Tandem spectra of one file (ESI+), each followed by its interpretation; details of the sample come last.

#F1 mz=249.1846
# vs [over 50%]
249.1847 [C16H25O2+ (precursor)] / 121.1012 [C9H13+ (C7H12O2 lost)]
# s [15 to 50%]
93.0699 [C7H9+ (C9H16O2 lost)] / 135.1169 [C10H15+ (C6H10O2 lost)] / 95.0858 [C7H11+ (C9H14O2 lost)] / 79.0543 [C6H7+ (C10H18O2 lost)] / 107.0854 [C8H11+ (C8H14O2 lost)] / 81.0701 [C6H9+ (C10H16O2 lost)] / 231.1741 [C16H23O+ (H2O lost)]
# m [4 to 15%]
133.1010 [C10H13+ (C6H12O2 lost)] / 137.0961 [C9H13O+ (C7H12O lost)] / 67.0545 [C5H7+ (C11H18O2 lost)] / 149.0958 [C10H13O+ (C6H12O lost)] / 213.1644 [C16H21+ (2 H2O lost)] / 147.1173 [C11H15+ (C5H10O2 lost)] / 119.0858 [C9H11+ (C7H14O2 lost)] / 83.0856 [C6H11+ (C10H14O2 lost)] / 149.1328 [C11H17+ (C5H8O2 lost)] / 226.9577 / 135.0797 [C9H11O+ (C7H14O lost)] / 105.0696 [C8H9+ (C8H16O2 lost)]
# w [up to 4%]
109.1009 [C8H13+ (C8H12O2 lost)] / 203.1799 [C15H23+ (CH2O2 lost)] / 183.8679 / 140.1557 / 91.0543 / 131.0850 / 99.9802 / 139.9055
ID: Composition C16H25O2+; not identified further. (p = 1.00). Observed at 267 s.

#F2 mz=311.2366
# vs [over 50%]
311.2358 [C22H31O+ (precursor)]
# s [15 to 50%]
293.2255 [C22H29+ (H2O lost)] / 253.1947 [C19H25+ (C3H6O lost)]
# m [4 to 15%]
81.0701 [C6H9+] / 217.1589 [C15H21O+ (C7H10 lost)] / 199.1487 [C15H19+ (C7H12O lost)] / 95.0851 [C7H11+] / 240.1928 / 156.1758 / 133.1008 [C10H13+ (C12H18O lost)] / 201.7726 / 56.0492
ID: Composition C22H31O+; not identified further. (p = 0.97). Observed at 269 s.

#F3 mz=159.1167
# vs [over 50%]
159.1169 [C12H15+ (precursor)]
# s [15 to 50%]
131.0856 [C10H11+ (C2H4 lost)]
# m [4 to 15%]
144.0934 [C11H12+•] / 117.0699 [C9H9+ (C3H6 lost)] / 105.0699 [C8H9+ (C4H6 lost)]
# w [up to 4%]
119.0856 [C9H11+ (C3H4 lost)] / 129.0698 [C10H9+ (C2H6 lost)] / 157.1015 / 67.0546 [C5H7+ (C7H8 lost)] / 91.0542 [C7H7+ (C5H8 lost)] / 130.0781 [C10H10+•] / 81.0701 [C6H9+ (C6H6 lost)] / 132.0894 / 93.0700 [C7H9+ (C5H6 lost)] / 79.0544 [C6H7+ (C6H8 lost)] / 145.0964 / 128.0620 / 115.0543 / 143.0847
ID: Composition C12H15+; not identified further. (p = 1.00). Observed at 270 s.

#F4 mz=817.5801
# vs [over 50%]
355.2632 [C24H35O2+]
# s [15 to 50%]
373.2743 [C24H37O3+] / 159.1169 [C12H15+] / 337.2526 [C24H33O+] / 356.2670
# m [4 to 15%]
161.1323 [C12H17+] / 135.1169 [C10H15+] / 173.1328 [C13H17+] / 147.1171 [C11H15+] / 319.2417 [C24H31+] / 81.0700 [C6H9+] / 199.1482 [C15H19+] / 213.1639 [C16H21+] / 374.2786
# w [up to 4%]
149.1326 / 145.1010 / 99.0443 / 107.0857 / 105.0699 / 95.0858 / 133.1015 / 181.1233 / 241.1949 / 93.0698 / 175.1489 / 207.1380 / 123.1171 / 255.2100 / 119.0857 / 309.2584 / 121.1010 / 109.1011 / 255.1733 / 261.1858 / 163.1124 / 177.1275
ID: Composition C48H81O10+; not identified further. (p = 1.00). Observed at 270 s.
Possible structures for C24H40O5 [2M+H]+ (probability): Muricholic acid, CC(CCC(=O)O)C1CCC2C3C(O)C(O)C4CC(O)CCC4(C)C3CCC12C: 0.30 | other: 0.70

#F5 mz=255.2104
# vs [over 50%]
255.2104 [C19H27+ (precursor)]
# s [15 to 50%]
159.1169 [C12H15+ (C7H12 lost)]
# m [4 to 15%]
145.1012 [C11H13+ (C8H14 lost)] / 173.1322 [C13H17+ (C6H10 lost)] / 147.1167 [C11H15+ (C8H12 lost)] / 199.1480 [C15H19+ (C4H8 lost)] / 105.0700 [C8H9+ (C11H18 lost)] / 224.1246 / 161.1325 [C12H17+ (C7H10 lost)] / 239.1793 [C18H23+ (CH4 lost)] / 107.0855 [C8H11+ (C11H16 lost)] / 95.0856 [C7H11+ (C12H16 lost)] / 93.0699 [C7H9+ (C12H18 lost)] / 215.1198 / 119.0855 [C9H11+ (C10H16 lost)] / 185.1329 [C14H17+ (C5H10 lost)] / 213.1634 [C16H21+ (C3H6 lost)] / 157.1013 [C12H13+ (C7H14 lost)] / 237.1637 / 131.0853 [C10H11+ (C9H16 lost)] / 81.0700 [C6H9+ (C13H18 lost)]
# w [up to 4%]
109.1011 [C8H13+ (C11H14 lost)] / 133.1013 [C10H13+ (C9H14 lost)] / 233.1298 / 206.1139 / 143.0855 [C11H11+ (C8H16 lost)] / 121.1008 [C9H13+ (C10H14 lost)] / 69.0701 [C5H9+ (C14H18 lost)] / 83.0856 [C6H11+ (C13H16 lost)] / 135.1167 [C10H15+ (C9H12 lost)] / 227.1789 [C17H23+ (C2H4 lost)] / 171.1167 [C13H15+ (C6H12 lost)] / 240.1837 / 67.0546 [C5H7+ (C14H20 lost)] / 160.1198 / 211.1487 [C16H19+ (C3H8 lost)]
ID: Composition C19H27+; not identified further. (p = 1.00). Observed at 270 s.
Possible structures for C19H30O2 [M+H-2H2O]+ (probability): CC12C=CCC1C1C(O)CC3CC(O)CCC3(C)C1CC2: 0.10 | other: 0.90

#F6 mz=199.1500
# vs [over 50%]
199.1481 [C15H19+ (precursor)]
# s [15 to 50%]
143.0855 [C11H11+ (C4H8 lost)] / 157.1013 [C12H13+ (C3H6 lost)]
# m [4 to 15%]
171.1164 [C13H15+ (C2H4 lost)] / 74.0966 / 105.0699 [C8H9+ (C7H10 lost)]
# w [up to 4%]
131.0856 [C10H11+ (C5H8 lost)] / 129.0699 [C10H9+ (C5H10 lost)] / 93.0698 [C7H9+ (C8H10 lost)] / 184.1245 [C14H16+•] / 119.0854 [C9H11+ (C6H8 lost)] / 91.0542 [C7H7+ (C8H12 lost)] / 145.1015 [C11H13+ (C4H6 lost)] / 142.0778 / 81.0700 [C6H9+ (C9H10 lost)] / 133.1013 [C10H13+ (C5H6 lost)] / 128.0621 / 170.1091 / 95.0855 [C7H11+ (C8H8 lost)] / 69.0703 / 117.0698 / 158.1063 / 181.1016 / 100.0757 / 79.0543 / 107.0852 / 144.0891
ID: Composition C15H19+; not identified further. (p = 0.92). Observed at 271 s.

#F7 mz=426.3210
# vs [over 50%]
355.2633 [C24H35O2+ (H9NO3 lost)]
# s [15 to 50%]
373.2740 [C24H37O3+ (2 H2O + NH3 lost)] / 337.2523 [C24H33O+ (H11NO4 lost)] / 159.1170 [C12H15+] / 356.2669
# m [4 to 15%]
161.1325 [C12H17+] / 173.1324 [C13H17+] / 147.1168 [C11H15+] / 319.2422 / 133.1011 [C10H13+] / 95.0856 [C7H11+] / 145.1012 [C11H13+] / 81.0702 [C6H9+] / 107.0856 [C8H11+] / 207.1377 [C13H19O2+] / 121.1011 [C9H13+] / 213.1638 [C16H21+] / 109.1012 [C8H13+] / 135.1168 [C10H15+] / 149.1328 [C11H17+] / 177.1278 / 199.1487 [C15H19+] / 119.0856 [C9H11+] / 195.1378 / 338.2572 / 193.1223 / 93.0700 [C7H9+] / 187.1483 [C14H19+] / 175.1475 [C13H19+] / 241.1955 / 105.0699 [C8H9+] / 185.1328 [C14H17+] / 201.1641 [C15H21+] / 426.3181 [C24H44NO5+ (precursor)]
# w [up to 4%]
131.0857 [C10H11+] / 374.2767
ID: Level 3: C24H40O5 | [M+NH4]+ | cholic acid or isomer | CC(CCC(=O)O)C1CCC2C3C(O)CC4CC(O)CCC4(C)C3CC(O)C12C. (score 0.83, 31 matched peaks). Observed at 271 s.

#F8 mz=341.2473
# vs [over 50%]
341.2476 [C23H33O2+ (precursor)]
# s [15 to 50%]
281.2260 [C21H29+ (C2H4O2 lost)]
# m [4 to 15%]
213.1639 [C16H21+ (C7H12O2 lost)] / 323.2363 [C23H31O+ (H2O lost)] / 171.1171 [C13H15+ (C10H18O2 lost)] / 159.1172 [C12H15+ (C11H18O2 lost)] / 199.1479 [C15H19+ (C8H14O2 lost)] / 105.0700 [C8H9+] / 231.1381 [C15H19O2+ (C8H14 lost)] / 133.1014 [C10H13+] / 185.1327 [C14H17+ (C9H16O2 lost)] / 145.1012 [C11H13+ (C12H20O2 lost)] / 119.0856 [C9H11+] / 279.2105 [C21H27+ (C2H6O2 lost)] / 161.1329 [C12H17+ (C11H16O2 lost)] / 121.1009 [C9H13+] / 213.1276 [C15H17O+ (C8H16O lost)]
# w [up to 4%]
81.0700 [C6H9+] / 305.2256 [C23H29+ (2 H2O lost)] / 107.0857 [C8H11+] / 173.1323 [C13H17+ (C10H16O2 lost)] / 147.1167 [C11H15+ (C12H18O2 lost)] / 109.1015 [C8H13+] / 95.0859 [C7H11+] / 157.1009 [C12H13+ (C11H20O2 lost)] / 135.1171 [C10H15+] / 131.0856 [C10H11+] / 254.2014 / 93.0700 [C7H9+] / 83.0858 [C6H11+] / 282.2306 / 187.1471 [C14H19+ (C9H14O2 lost)] / 239.1788 [C18H23+ (C5H10O2 lost)] / 279.9223 / 149.1327 [C11H17+ (C12H16O2 lost)] / 201.1638 [C15H21+ (C8H12O2 lost)]
ID: Composition C23H33O2+; not identified further. (p = 1.00). Observed at 274 s.

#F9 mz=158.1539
# vs [over 50%]
158.1540 [C9H20NO+ (precursor)]
# s [15 to 50%]
102.0914 [C5H12NO+ (C4H8 lost)]
# m [4 to 15%]
57.0703 [C4H9+ (C5H11NO lost)]
# w [up to 4%]
103.0945 / 116.1069 / 125.0024 / 131.0855
ID: Ion C9H20NO+, likely [M+H]+ of C9H19NO; structure open. (p = 0.98). Observed at 276 s.

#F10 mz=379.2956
# vs [over 50%]
361.2852 [C22H37N2O2+ (H2O lost)] / 72.0810 [C4H10N+]
# s [15 to 50%]
344.2585 [C22H34NO2+ (H2O + NH3 lost)] / 379.2998 [C22H39N2O3+ (precursor)] / 147.0804 [C10H11O+]
# m [4 to 15%]
175.0755 [C11H11O2+] / 81.0701 [C6H9+] / 67.0546 [C5H7+] / 273.1851 / 245.1903 [C17H25O+ (C5H14N2O2 lost)] / 163.0756 [C10H11O2+] / 362.2872 / 185.0963 [C13H13O+ (C9H26N2O2 lost)] / 227.1794 / 290.2112 [C18H28NO2+ (C4H11NO lost)] / 151.0753 [C9H11O2+] / 109.1008 [C8H13+] / 199.1117 [C14H15O+ (C8H24N2O2 lost)] / 255.1751 / 361.2415
# w [up to 4%]
175.1119 / 237.1630 / 171.1165 / 95.0854 / 345.2603 / 123.1169 / 189.1274 / 87.8657 / 312.9770
ID: Ion C22H39N2O3+, likely [M+H]+ of C22H38N2O3; structure open. (p = 0.90). Observed at 276 s.

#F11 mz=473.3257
# vs [over 50%]
97.0649 [C6H9O+] / 159.1168 [C12H15+] / 161.1323 [C12H17+] / 397.2733 / 173.1328 [C13H17+]
# s [15 to 50%]
455.3162 [C29H43O4+ (H2O lost)] / 473.3288 [C29H45O5+ (precursor)] / 133.1012 [C10H13+] / 199.1486 [C15H19+] / 119.0855 [C9H11+] / 95.0857 [C7H11+] / 157.1012 [C12H13+] / 121.1010 [C9H13+] / 145.1013 [C11H13+] / 107.0855 [C8H11+] / 201.1633 [C15H21+] / 217.1587 [C15H21O+] / 105.0697 [C8H9+] / 187.1485 [C14H19+] / 171.1169 [C13H15+] / 213.1638 [C16H21+] / 147.1167 [C11H15+]
# m [4 to 15%]
131.0855 [C10H11+] / 437.3057 [C29H41O3+ (2 H2O lost)] / 191.1427 [C13H19O+] / 81.0702 [C6H9+] / 135.1170 [C10H15+] / 175.1485 [C13H19+] / 219.1742 [C15H23O+] / 185.1327 / 189.1637 [C14H21+] / 203.1429 [C14H19O+] / 93.0698 [C7H9+] / 219.1378 / 109.1010 [C8H13+] / 197.1320
ID: Level 3: related to the [M+H-H2O]+ ion of Asiatic Acid, CC1CCC2(C(=O)O)CCC3(C)C(=CCC4C5(C)CC(O)C(O)C(C)(CO)C5CCC43C)C2C1C, with +O -CH2 (+1.9793 Da). Ion formula C29H45O5+. The link is tentative. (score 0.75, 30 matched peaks). Observed at 289 s.

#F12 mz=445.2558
# vs [over 50%]
427.2459 [C24H36NaO5+ (H2O lost)]
# m [4 to 15%]
445.2538 [C24H38NaO6+ (precursor)] / 427.3057 / 428.2505 / 97.0649 [C6H9O+] / 395.9160 / 357.8621 / 75.0265 / 237.8413 / 50.9393 / 112.9796 / 63.9499
ID: Ion C24H38NaO6+, likely [M+Na]+ of C24H38O6; structure open. (p = 0.92). Observed at 290 s.

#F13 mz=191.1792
# vs [over 50%]
191.1796 [C14H23+ (precursor)] / 135.1168 [C10H15+ (C4H8 lost)]
# s [15 to 50%]
121.1012 [C9H13+ (C5H10 lost)] / 95.0855 [C7H11+ (C7H12 lost)] / 107.0858 [C8H11+ (C6H12 lost)] / 93.0702 [C7H9+ (C7H14 lost)]
# m [4 to 15%]
173.1332 / 109.1015 [C8H13+ (C6H10 lost)] / 81.0700 [C6H9+ (C8H14 lost)] / 69.0703 [C5H9+ (C9H14 lost)] / 149.1322 [C11H17+ (C3H6 lost)] / 133.0646 / 137.9457 / 67.0778
ID: Composition C14H23+; not identified further. (p = 1.00). Observed at 294 s.

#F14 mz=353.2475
# vs [over 50%]
353.2480 [C24H33O2+ (precursor)]
# s [15 to 50%]
335.2368 [C24H31O+ (H2O lost)] / 159.1172 [C12H15+ (C12H18O2 lost)] / 157.1009 [C12H13+ (C12H20O2 lost)]
# m [4 to 15%]
145.1013 [C11H13+] / 211.1484 [C16H19+ (C8H14O2 lost)] / 95.0856 [C7H11+] / 81.0700 [C6H9+] / 119.0853 [C9H11+] / 131.0856 [C10H11+] / 199.1473 [C15H19+ (C9H14O2 lost)] / 171.1171 [C13H15+ (C11H18O2 lost)] / 121.1009 [C9H13+] / 197.1324 [C15H17+ (C9H16O2 lost)] / 225.1644 [C17H21+ (C7H12O2 lost)] / 133.1008 [C10H13+] / 135.1164 [C10H15+] / 161.1324 [C12H17+ (C12H16O2 lost)] / 183.1173 [C14H15+ (C10H18O2 lost)] / 93.0700 [C7H9+] / 239.1784 / 185.1326 [C14H17+ (C10H16O2 lost)] / 107.0856 [C8H11+] / 163.1114 [C11H15O+ (C13H18O lost)] / 67.0547 [C5H7+]
# w [up to 4%]
143.0864 [C11H11+] / 105.0696 [C8H9+] / 147.1169 [C11H15+] / 223.1486 [C17H19+ (C7H14O2 lost)] / 213.1638 [C16H21+ (C8H12O2 lost)] / 123.0809 [C8H11O+] / 252.1865 [C19H24+•] / 155.0856 [C12H11+ (C12H22O2 lost)] / 253.1938 / 317.2247 / 209.1330 [C16H17+ (C8H16O2 lost)]
ID: Composition C24H33O2+; not identified further. (p = 0.99). Observed at 294 s.

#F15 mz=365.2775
# vs [over 50%]
365.2777 [C19H38N2NaO3+ (precursor)] / 126.0526 [C4H9NNaO2+] / 307.2714 [C17H36N2NaO+ (C2H2O2 lost)] / 262.2139 [C15H29NNaO+ (C4H9NO2 lost)]
# s [15 to 50%]
240.2322 [C15H30NO+ (C4H8NNaO2 lost)]
# m [4 to 15%]
308.2738 / 263.2181
# w [up to 4%]
136.0558 / 208.2277 / 169.8669 / 104.8848 / 241.2370 / 111.9750 / 238.2314 / 127.1266 / 64.9774
ID: Lauramidopropyl betaine, CCCCCCCCCCCC(=O)NCCC[N+](C)(C)CC(=O)[O-] or a close isomer (C19H38N2O3, [M+Na]+). (p = 0.93). Observed at 295 s.
Possible structures for C19H38N2O3 [M+Na]+ (probability): Lauramidopropyl betaine, CCCCCCCCCCCC(=O)NCCC[N+](C)(C)CC(=O)[O-]: 0.93 | other: 0.07

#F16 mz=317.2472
# vs [over 50%]
317.2476 [C21H33O2+ (precursor)]
# m [4 to 15%]
149.1327 [C11H17+ (C10H16O2 lost)] / 161.1327 [C12H17+ (C9H16O2 lost)] / 299.2365 [C21H31O+ (H2O lost)] / 107.0857 [C8H11+] / 95.0855 [C7H11+] / 147.1169 [C11H15+ (C10H18O2 lost)] / 135.1169 [C10H15+ (C11H18O2 lost)] / 81.0702 [C6H9+]
# w [up to 4%]
175.1482 [C13H19+ (C8H14O2 lost)] / 281.2271 [C21H29+ (2 H2O lost)] / 133.1016 [C10H13+ (C11H20O2 lost)] / 121.1011 [C9H13+ (C12H20O2 lost)] / 93.0699 [C7H9+] / 105.0696 [C8H9+] / 248.0967 / 123.0964 / 119.0866 / 58.9878
ID: Composition C21H33O2+; not identified further. (p = 1.00). Observed at 303 s.
Possible structures for C21H32O2 [M+H]+ (probability): CC(=O)C1=CCC2C3CCC4CC(O)CCC4(C)C3CCC12C: 0.23 | CC(=O)C1CC(=O)C2C3CCC4CCCCC4(C)C3CCC12C: 0.03 | other: 0.74

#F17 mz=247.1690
# vs [over 50%]
247.1692 [C16H23O2+ (precursor)]
# s [15 to 50%]
119.0856 [C9H11+ (C7H12O2 lost)] / 187.1482 [C14H19+ (C2H4O2 lost)] / 105.0699 [C8H9+ (C8H14O2 lost)] / 147.1168 [C11H15+ (C5H8O2 lost)] / 211.1485 [C16H19+ (2 H2O lost)] / 81.0701 [C6H9+ (C10H14O2 lost)] / 133.1012 [C10H13+ (C6H10O2 lost)] / 229.1591 [C16H21O+ (H2O lost)] / 145.1014 [C11H13+ (C5H10O2 lost)] / 169.1014 [C13H13+ (C3H10O2 lost)]
# m [4 to 15%]
107.0853 [C8H11+ (C8H12O2 lost)] / 101.0594 [C5H9O2+ (C11H14 lost)] / 55.0547 [C4H7+ (C12H16O2 lost)] / 95.0855 [C7H11+ (C9H12O2 lost)] / 185.1328 [C14H17+ (C2H6O2 lost)] / 131.0856 [C10H11+ (C6H12O2 lost)] / 159.1169 [C12H15+ (C4H8O2 lost)] / 187.1116 [C13H15O+ (C3H8O lost)] / 93.0699 [C7H9+ (C9H14O2 lost)] / 146.1087 [C11H14+•] / 201.1638 [C15H21+ (CH2O2 lost)]
# w [up to 4%]
121.1008 [C9H13+ (C7H10O2 lost)] / 91.0541 [C7H7+ (C9H16O2 lost)] / 173.0963 [C12H13O+ (C4H10O lost)] / 173.1324 [C13H17+ (C3H6O2 lost)] / 183.1174 [C14H15+ (C2H8O2 lost)] / 83.0492 [C5H7O+ (C11H16O lost)] / 99.0438 [C5H7O2+ (C11H16 lost)] / 155.0853 / 109.1012 [C8H13+ (C8H10O2 lost)] / 143.0849 [C11H11+ (C5H12O2 lost)] / 188.1519 / 177.0922 / 201.1256 / 191.1057 [C12H15O2+ (C4H8 lost)]
ID: Composition C16H23O2+; not identified further. (p = 1.00). Observed at 304 s.

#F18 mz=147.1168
# vs [over 50%]
147.1168 [C11H15+ (precursor)] / 105.0699 [C8H9+ (C3H6 lost)]
# s [15 to 50%]
119.0855 [C9H11+ (C2H4 lost)] / 91.0543 [C7H7+ (C4H8 lost)] / 123.9644
# m [4 to 15%]
124.0148 / 79.0545 [C6H7+ (C5H8 lost)] / 81.0700 [C6H9+ (C5H6 lost)] / 67.0546 [C5H7+ (C6H8 lost)] / 93.0699 [C7H9+ (C4H6 lost)] / 64.9277 / 69.0701 [C5H9+ (C6H6 lost)]
# w [up to 4%]
106.0731 / 145.1012 / 55.0547 [C4H7+ (C7H8 lost)] / 105.9537 / 120.0885 / 130.0291 / 117.0696 / 92.0577
ID: Composition C11H15+; not identified further. (p = 1.00). Observed at 305 s.

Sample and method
Sample origin: Rattus norvegicus
MS platform: Q Exactive
Material: cecum
Setting: site MI
Method: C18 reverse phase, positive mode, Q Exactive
Extract: 50% MeOH
Study: CMI - SEED - Cecum Metabolomics
Keywords: rat, cecum, SEED, CMI
